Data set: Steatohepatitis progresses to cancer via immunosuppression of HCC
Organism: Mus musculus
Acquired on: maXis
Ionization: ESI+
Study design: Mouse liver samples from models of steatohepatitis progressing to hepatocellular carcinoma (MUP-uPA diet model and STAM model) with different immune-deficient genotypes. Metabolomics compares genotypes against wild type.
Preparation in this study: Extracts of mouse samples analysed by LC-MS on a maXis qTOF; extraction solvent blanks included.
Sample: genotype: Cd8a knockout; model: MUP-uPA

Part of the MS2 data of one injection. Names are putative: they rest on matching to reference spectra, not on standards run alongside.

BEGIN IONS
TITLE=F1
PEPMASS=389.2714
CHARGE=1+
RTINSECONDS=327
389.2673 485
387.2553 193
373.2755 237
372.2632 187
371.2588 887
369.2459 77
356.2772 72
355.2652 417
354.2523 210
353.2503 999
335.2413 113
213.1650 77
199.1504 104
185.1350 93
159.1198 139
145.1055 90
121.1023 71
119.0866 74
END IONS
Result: Composition C24H37O4+; not identified further. Likely class: Steroids and steroid derivatives.
Annotated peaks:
- 119.0866: C9H11+
- 121.1023: C9H13+
- 185.1350: C14H17+
- 199.1504: C15H19+ loss of C9H18O4
- 213.1650: C16H21+ loss of C8H16O4
- 335.2413: C24H31O+ loss of 3 H2O
- 353.2503: C24H33O2+ loss of 2 H2O
- 371.2588: C24H35O3+ loss of H2O
- 389.2673: C24H37O4+ (precursor)

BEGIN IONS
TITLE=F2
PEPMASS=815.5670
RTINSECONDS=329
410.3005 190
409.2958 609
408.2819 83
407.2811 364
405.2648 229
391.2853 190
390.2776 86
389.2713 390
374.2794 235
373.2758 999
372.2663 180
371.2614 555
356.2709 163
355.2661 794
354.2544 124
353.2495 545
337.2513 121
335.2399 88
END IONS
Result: No annotation.

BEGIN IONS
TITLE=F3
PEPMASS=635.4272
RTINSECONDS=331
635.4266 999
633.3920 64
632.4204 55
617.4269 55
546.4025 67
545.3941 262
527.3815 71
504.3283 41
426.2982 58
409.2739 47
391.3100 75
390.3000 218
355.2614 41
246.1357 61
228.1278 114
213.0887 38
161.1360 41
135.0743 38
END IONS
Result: Unassigned.

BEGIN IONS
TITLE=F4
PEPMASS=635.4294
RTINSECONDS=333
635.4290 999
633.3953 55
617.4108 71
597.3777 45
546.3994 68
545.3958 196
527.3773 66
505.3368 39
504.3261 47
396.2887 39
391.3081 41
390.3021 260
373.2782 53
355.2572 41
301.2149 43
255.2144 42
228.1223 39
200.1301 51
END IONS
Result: No confident match or formula.

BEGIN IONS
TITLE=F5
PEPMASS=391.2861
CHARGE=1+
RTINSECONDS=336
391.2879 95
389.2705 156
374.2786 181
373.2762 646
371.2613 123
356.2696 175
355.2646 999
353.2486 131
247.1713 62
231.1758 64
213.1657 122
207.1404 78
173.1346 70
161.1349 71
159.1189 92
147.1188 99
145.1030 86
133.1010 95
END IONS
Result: Composition C24H39O4+; not identified further. Likely class: Steroids and steroid derivatives.
Annotated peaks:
- 133.1010: C10H13+
- 145.1030: C11H13+
- 147.1188: C11H15+
- 159.1189: C12H15+
- 161.1349: C12H17+
- 173.1346: C13H17+
- 207.1404: C13H19O2+ loss of C11H20O2
- 213.1657: C16H21+ loss of C8H18O4
- 231.1758: C16H23O+ loss of C8H16O3
- 247.1713: C16H23O2+ loss of C8H16O2
- 355.2646: C24H35O2+ loss of 2 H2O
- 373.2762: C24H37O3+ loss of H2O
- 391.2879: C24H39O4+ (precursor)

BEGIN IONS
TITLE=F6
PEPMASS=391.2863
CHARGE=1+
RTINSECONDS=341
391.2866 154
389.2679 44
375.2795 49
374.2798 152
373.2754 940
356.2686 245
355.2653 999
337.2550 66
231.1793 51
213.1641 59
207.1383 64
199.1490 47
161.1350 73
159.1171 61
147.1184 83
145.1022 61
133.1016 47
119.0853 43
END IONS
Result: Composition C24H39O4+; not identified further. Likely class: Steroids and steroid derivatives.
Annotated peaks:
- 119.0853: C9H11+
- 133.1016: C10H13+
- 145.1022: C11H13+
- 147.1184: C11H15+
- 159.1171: C12H15+
- 161.1350: C12H17+
- 199.1490: C15H19+ loss of C9H20O4
- 207.1383: C13H19O2+ loss of C11H20O2
- 213.1641: C16H21+ loss of C8H18O4
- 337.2550: C24H33O+ loss of 3 H2O
- 355.2653: C24H35O2+ loss of 2 H2O
- 373.2754: C24H37O3+ loss of H2O
- 391.2866: C24H39O4+ (precursor)

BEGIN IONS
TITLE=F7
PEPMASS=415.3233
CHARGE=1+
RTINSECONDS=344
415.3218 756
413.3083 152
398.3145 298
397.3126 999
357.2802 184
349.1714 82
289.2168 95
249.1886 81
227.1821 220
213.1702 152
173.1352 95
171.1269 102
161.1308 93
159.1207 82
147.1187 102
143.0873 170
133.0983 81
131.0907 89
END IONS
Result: Composition C27H43O3+; not identified further. Likely class: Steroids and steroid derivatives.
Annotated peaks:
- 143.0873: C11H11+
- 147.1187: C11H15+
- 173.1352: C13H17+
- 227.1821: C17H23+ loss of C10H20O3
- 249.1886: C16H25O2+ loss of C11H18O
- 289.2168: C19H29O2+ loss of C8H14O
- 357.2802: C24H37O2+ loss of C3H6O
- 397.3126: C27H41O2+ loss of H2O
- 415.3218: C27H43O3+ (precursor)

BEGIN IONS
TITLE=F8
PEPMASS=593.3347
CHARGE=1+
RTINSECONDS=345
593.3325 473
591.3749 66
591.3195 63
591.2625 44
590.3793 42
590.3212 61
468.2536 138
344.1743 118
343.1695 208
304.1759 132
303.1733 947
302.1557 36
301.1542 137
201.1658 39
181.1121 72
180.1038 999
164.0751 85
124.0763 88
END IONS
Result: Likely formula C33H44N4O6 ([M+H]+, ion C33H45N4O6+). Likely class: Tetrapyrroles and derivatives.
Annotated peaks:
- 124.0763: C7H10NO+
- 180.1038: C10H14NO2+
- 593.3325: C33H45N4O6+ (precursor)
Ranked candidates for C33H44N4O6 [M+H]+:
- Urobilinogen, CCC1=C(C)C(Cc2[nH]c(Cc3[nH]c(CC4NC(=O)C(C)=C4CC)c(C)c3CCC(=O)O)c(CCC(=O)O)c2C)NC1=O: 0.47
- CCC1=C(C)C(Cc2[nH]c(Cc3[nH]c(CC4NC(=O)C(CC)=C4C)c(C)c3CCC(=O)O)c(CCC(=O)O)c2C)NC1=O: 0.14
- other: 0.39

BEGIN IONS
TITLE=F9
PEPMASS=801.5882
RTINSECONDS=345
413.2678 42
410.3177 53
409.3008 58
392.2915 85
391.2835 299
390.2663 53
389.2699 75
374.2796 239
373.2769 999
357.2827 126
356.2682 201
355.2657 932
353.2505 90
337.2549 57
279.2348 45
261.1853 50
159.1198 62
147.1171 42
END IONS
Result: Unknown.

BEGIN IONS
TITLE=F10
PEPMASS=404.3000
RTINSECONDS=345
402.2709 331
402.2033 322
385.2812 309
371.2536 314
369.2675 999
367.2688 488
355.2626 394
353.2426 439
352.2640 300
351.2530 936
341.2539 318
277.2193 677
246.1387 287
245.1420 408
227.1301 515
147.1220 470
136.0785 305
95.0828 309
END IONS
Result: Unassigned.

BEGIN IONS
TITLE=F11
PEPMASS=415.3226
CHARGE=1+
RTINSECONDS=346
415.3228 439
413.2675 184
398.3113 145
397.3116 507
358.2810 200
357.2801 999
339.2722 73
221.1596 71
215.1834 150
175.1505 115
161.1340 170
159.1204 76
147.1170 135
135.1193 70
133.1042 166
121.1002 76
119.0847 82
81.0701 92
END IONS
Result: Composition C27H43O3+; not identified further. Likely class: Steroids and steroid derivatives.
Annotated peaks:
- 81.0701: C6H9+
- 119.0847: C9H11+
- 121.1002: C9H13+
- 135.1193: C10H15+
- 147.1170: C11H15+
- 161.1340: C12H17+
- 175.1505: C13H19+
- 339.2722: C24H35O+ loss of C3H8O2
- 357.2801: C24H37O2+ loss of C3H6O
- 397.3116: C27H41O2+ loss of H2O
- 415.3228: C27H43O3+ (precursor)

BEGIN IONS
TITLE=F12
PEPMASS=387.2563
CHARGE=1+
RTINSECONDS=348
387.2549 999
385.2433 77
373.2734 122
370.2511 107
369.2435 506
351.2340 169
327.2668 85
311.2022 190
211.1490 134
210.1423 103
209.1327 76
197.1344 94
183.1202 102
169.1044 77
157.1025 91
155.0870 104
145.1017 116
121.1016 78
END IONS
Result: Composition C24H35O4+; not identified further.
Annotated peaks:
- 121.1016: C9H13+
- 145.1017: C11H13+
- 155.0870: C12H11+
- 157.1025: C12H13+
- 197.1344: C15H17+ loss of C9H18O4
- 209.1327: C16H17+ loss of C8H18O4
- 211.1490: C16H19+ loss of C8H16O4
- 311.2022: C21H27O2+ loss of C3H8O2
- 351.2340: C24H31O2+ loss of 2 H2O
- 369.2435: C24H33O3+ loss of H2O
- 387.2549: C24H35O4+ (precursor)

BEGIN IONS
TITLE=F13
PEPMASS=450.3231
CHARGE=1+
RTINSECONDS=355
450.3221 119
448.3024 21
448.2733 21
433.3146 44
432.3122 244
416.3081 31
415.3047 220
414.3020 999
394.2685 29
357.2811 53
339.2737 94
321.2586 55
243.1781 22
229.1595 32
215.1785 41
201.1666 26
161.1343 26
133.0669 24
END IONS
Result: Level 3: C26H43NO5 | [M+H]+ | Glycoursodeoxycholic acid or isomer | CC(CCC(O)=NCC(=O)O)C1CCC2C3C(O)CC4CC(O)CCC4(C)C3CCC12C Alternative with the same formula: Glycohyodeoxycholic acid (CC(CCC(=O)NCC(=O)O)C1CCC2C3CC(O)C4CC(O)CCC4(C)C3CCC12C). (Lipids and lipid-like molecules > Steroids and steroid derivatives).
Annotated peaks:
- 201.1666: C15H21+
- 215.1785: C16H23+
- 321.2586: C24H33+ loss of C2H11NO5
- 339.2737: C24H35O+ loss of C2H9NO4
- 414.3020: C26H40NO3+ loss of 2 H2O
- 432.3122: C26H42NO4+ loss of H2O
- 450.3221: C26H44NO5+ (precursor)

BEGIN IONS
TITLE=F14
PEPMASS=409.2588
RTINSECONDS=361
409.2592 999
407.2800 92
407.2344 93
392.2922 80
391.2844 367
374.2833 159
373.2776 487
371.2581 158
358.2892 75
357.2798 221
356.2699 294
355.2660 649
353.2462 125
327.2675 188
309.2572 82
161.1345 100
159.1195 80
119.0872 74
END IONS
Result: Unassigned.

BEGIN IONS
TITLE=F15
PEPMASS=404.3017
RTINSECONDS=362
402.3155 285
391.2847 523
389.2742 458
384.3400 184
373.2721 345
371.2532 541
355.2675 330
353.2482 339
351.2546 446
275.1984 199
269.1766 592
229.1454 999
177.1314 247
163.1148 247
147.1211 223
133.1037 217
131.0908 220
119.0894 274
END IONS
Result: No annotation.

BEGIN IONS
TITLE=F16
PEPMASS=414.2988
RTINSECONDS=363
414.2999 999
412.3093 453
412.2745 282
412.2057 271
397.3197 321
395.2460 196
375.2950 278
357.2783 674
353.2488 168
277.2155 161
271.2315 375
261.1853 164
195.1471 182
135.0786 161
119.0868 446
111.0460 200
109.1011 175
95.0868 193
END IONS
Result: Unknown.

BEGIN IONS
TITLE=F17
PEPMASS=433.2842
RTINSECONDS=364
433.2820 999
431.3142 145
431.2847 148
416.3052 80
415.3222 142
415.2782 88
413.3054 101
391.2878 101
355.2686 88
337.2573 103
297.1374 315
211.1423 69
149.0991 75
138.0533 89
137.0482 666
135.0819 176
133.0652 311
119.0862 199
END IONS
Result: Unknown.

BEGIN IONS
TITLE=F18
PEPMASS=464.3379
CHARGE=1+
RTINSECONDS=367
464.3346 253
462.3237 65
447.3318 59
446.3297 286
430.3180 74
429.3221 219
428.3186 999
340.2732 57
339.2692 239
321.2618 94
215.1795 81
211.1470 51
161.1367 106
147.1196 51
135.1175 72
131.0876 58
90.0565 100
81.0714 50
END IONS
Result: Likely formula C27H45NO5 ([M+H]+, ion C27H46NO5+).
Annotated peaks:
- 81.0714: C6H9+
- 90.0565: C3H8NO2+
- 131.0876: C10H11+
- 135.1175: C10H15+
- 211.1470: C16H19+
- 215.1795: C16H23+
- 339.2692: C24H35O+ loss of C3H11NO4
- 428.3186: C27H42NO3+ loss of 2 H2O
- 446.3297: C27H44NO4+ loss of H2O
- 464.3346: C27H46NO5+ (precursor)

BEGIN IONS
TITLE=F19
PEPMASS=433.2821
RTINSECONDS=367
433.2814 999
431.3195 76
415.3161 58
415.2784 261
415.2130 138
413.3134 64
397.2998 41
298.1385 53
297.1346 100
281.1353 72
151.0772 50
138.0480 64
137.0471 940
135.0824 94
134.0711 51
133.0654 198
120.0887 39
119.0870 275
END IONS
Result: No confident match or formula.

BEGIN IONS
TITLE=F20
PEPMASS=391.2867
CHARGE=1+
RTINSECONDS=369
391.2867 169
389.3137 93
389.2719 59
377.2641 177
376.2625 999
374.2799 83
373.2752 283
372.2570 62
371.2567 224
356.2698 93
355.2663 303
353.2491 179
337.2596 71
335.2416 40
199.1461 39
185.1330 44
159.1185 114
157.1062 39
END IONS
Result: Composition C24H39O4+; not identified further.
Annotated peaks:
- 159.1185: C12H15+
- 185.1330: C14H17+
- 355.2663: C24H35O2+ loss of 2 H2O
- 373.2752: C24H37O3+ loss of H2O
- 391.2867: C24H39O4+ (precursor)

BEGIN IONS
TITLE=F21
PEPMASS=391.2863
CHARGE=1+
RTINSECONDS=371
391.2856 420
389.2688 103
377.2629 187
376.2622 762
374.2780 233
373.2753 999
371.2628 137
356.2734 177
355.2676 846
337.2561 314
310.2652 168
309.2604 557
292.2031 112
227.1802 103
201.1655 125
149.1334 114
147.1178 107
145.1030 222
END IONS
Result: Composition C24H39O4+; not identified further. Likely class: Steroids and steroid derivatives.
Annotated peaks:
- 145.1030: C11H13+
- 147.1178: C11H15+
- 149.1334: C11H17+
- 201.1655: C15H21+ loss of C9H18O4
- 227.1802: C17H23+ loss of C7H16O4
- 309.2604: C23H33+ loss of CH6O4
- 337.2561: C24H33O+ loss of 3 H2O
- 355.2676: C24H35O2+ loss of 2 H2O
- 373.2753: C24H37O3+ loss of H2O
- 391.2856: C24H39O4+ (precursor)

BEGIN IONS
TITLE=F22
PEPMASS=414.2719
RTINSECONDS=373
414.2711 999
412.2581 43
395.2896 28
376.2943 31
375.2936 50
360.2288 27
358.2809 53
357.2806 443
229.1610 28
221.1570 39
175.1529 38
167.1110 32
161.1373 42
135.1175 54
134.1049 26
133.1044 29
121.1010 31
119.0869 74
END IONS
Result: Not annotated.

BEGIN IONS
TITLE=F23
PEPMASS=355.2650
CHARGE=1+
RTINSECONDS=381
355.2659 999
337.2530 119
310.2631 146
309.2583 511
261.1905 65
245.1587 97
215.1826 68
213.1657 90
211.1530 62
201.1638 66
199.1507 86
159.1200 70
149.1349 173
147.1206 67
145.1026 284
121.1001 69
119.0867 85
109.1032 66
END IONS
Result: Composition C24H35O2+; not identified further. Likely class: Steroids and steroid derivatives.
Annotated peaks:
- 109.1032: C8H13+
- 119.0867: C9H11+
- 121.1001: C9H13+
- 145.1026: C11H13+
- 149.1349: C11H17+
- 199.1507: C15H19+ loss of C9H16O2
- 201.1638: C15H21+ loss of C9H14O2
- 213.1657: C16H21+ loss of C8H14O2
- 215.1826: C16H23+ loss of C8H12O2
- 309.2583: C23H33+ loss of CH2O2
- 337.2530: C24H33O+ loss of H2O
- 355.2659: C24H35O2+ (precursor)

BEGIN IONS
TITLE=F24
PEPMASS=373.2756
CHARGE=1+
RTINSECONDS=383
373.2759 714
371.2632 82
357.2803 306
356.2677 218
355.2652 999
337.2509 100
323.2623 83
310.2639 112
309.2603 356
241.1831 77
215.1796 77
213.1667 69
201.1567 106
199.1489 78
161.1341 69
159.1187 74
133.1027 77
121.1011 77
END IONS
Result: Composition C24H37O3+; not identified further. Likely class: Steroids and steroid derivatives.
Annotated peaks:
- 121.1011: C9H13+
- 133.1027: C10H13+
- 159.1187: C12H15+
- 161.1341: C12H17+
- 199.1489: C15H19+ loss of C9H18O3
- 213.1667: C16H21+ loss of C8H16O3
- 215.1796: C16H23+ loss of C8H14O3
- 241.1831: C14H25O3+ loss of C10H12
- 309.2603: C23H33+ loss of CH2O2 + H2O
- 323.2623: C20H35O3+ loss of C4H2
- 337.2509: C24H33O+ loss of 2 H2O
- 355.2652: C24H35O2+ loss of H2O
- 373.2759: C24H37O3+ (precursor)

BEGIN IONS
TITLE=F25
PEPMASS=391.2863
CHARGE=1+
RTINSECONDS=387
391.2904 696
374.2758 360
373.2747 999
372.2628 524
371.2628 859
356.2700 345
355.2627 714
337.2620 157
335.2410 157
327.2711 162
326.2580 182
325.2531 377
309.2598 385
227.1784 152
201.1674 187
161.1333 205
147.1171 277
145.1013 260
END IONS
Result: Composition C24H39O4+; not identified further. Likely class: Steroids and steroid derivatives.
Annotated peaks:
- 145.1013: C11H13+
- 147.1171: C11H15+
- 161.1333: C12H17+
- 227.1784: C17H23+ loss of C7H16O4
- 309.2598: C23H33+ loss of CH6O4
- 325.2531: C23H33O+ loss of CH6O3
- 327.2711: C23H35O+ loss of CH2O2 + H2O
- 355.2627: C24H35O2+ loss of 2 H2O
- 373.2747: C24H37O3+ loss of H2O
- 391.2904: C24H39O4+ (precursor)

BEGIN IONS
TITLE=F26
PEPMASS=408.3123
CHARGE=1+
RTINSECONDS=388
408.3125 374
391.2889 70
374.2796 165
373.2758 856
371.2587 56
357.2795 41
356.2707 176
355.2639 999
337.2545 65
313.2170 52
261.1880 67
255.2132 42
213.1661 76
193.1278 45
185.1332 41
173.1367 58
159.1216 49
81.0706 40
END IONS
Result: Likely formula C24H38O4 ([M+NH4]+, ion C24H42NO4+). Likely class: Steroids and steroid derivatives.
Annotated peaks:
- 81.0706: C6H9+
- 185.1332: C14H17+
- 213.1661: C16H21+ loss of C8H21NO4
- 261.1880: C17H25O2+ loss of C7H17NO2
- 313.2170: C21H29O2+ loss of C3H13NO2
- 337.2545: C24H33O+ loss of H9NO3
- 355.2639: C24H35O2+ loss of 2 H2O + NH3
- 373.2758: C24H37O3+ loss of H2O + NH3
- 391.2889: C24H39O4+ loss of NH3
- 408.3125: C24H42NO4+ (precursor)
Ranked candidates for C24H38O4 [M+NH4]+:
- Apocholic acid, CC(CCC(=O)O)C1CCC2=C3CCC4CC(O)CCC4(C)C3CC(O)C21C: 0.30
- 7alpha-hydroxy-3-oxo-5beta-cholan-24-oate, CC(CCC(=O)O)C1CCC2C3C(O)CC4CC(=O)CCC4(C)C3CCC12C: 0.29
- CC(CCC(=O)O)C1CCC2C3CC(=O)C4CC(O)CCC4(C)C3CCC12C: 0.08
- other: 0.33

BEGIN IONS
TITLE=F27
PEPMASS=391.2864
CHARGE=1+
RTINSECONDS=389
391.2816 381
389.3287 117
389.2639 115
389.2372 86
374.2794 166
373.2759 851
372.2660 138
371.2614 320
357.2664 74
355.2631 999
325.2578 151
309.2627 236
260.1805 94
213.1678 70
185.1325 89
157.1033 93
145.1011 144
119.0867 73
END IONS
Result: Composition C24H39O4+; not identified further.
Annotated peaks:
- 119.0867: C9H11+
- 145.1011: C11H13+
- 157.1033: C12H13+
- 185.1325: C14H17+
- 309.2627: C23H33+ loss of CH6O4
- 325.2578: C23H33O+ loss of CH6O3
- 355.2631: C24H35O2+ loss of 2 H2O
- 373.2759: C24H37O3+ loss of H2O

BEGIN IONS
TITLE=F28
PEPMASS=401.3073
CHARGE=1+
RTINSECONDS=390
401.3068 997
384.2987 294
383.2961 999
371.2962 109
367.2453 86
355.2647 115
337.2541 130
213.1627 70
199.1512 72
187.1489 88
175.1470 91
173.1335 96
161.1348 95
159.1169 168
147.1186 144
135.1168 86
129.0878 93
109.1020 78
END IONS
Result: Composition C26H41O3+; not identified further. Likely class: Steroids and steroid derivatives.
Annotated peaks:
- 109.1020: C8H13+
- 135.1168: C10H15+
- 147.1186: C11H15+
- 159.1169: C12H15+
- 161.1348: C12H17+
- 173.1335: C13H17+
- 175.1470: C13H19+
- 187.1489: C14H19+
- 199.1512: C15H19+
- 213.1627: C16H21+ loss of C10H20O3
- 337.2541: C24H33O+ loss of C2H8O2
- 355.2647: C24H35O2+ loss of C2H6O
- 371.2962: C25H39O2+ loss of CH2O
- 383.2961: C26H39O2+ loss of H2O
- 401.3068: C26H41O3+ (precursor)

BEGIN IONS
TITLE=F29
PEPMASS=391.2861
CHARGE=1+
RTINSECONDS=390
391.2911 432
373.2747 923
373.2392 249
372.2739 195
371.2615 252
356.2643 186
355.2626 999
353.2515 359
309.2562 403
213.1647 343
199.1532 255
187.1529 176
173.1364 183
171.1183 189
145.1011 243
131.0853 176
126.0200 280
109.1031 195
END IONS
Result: Composition C24H39O4+; not identified further. Likely class: Steroids and steroid derivatives.
Annotated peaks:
- 109.1031: C8H13+
- 131.0853: C10H11+
- 145.1011: C11H13+
- 171.1183: C13H15+
- 213.1647: C16H21+ loss of C8H18O4
- 309.2562: C23H33+ loss of CH6O4
- 355.2626: C24H35O2+ loss of 2 H2O
- 373.2747: C24H37O3+ loss of H2O
- 391.2911: C24H39O4+ (precursor)
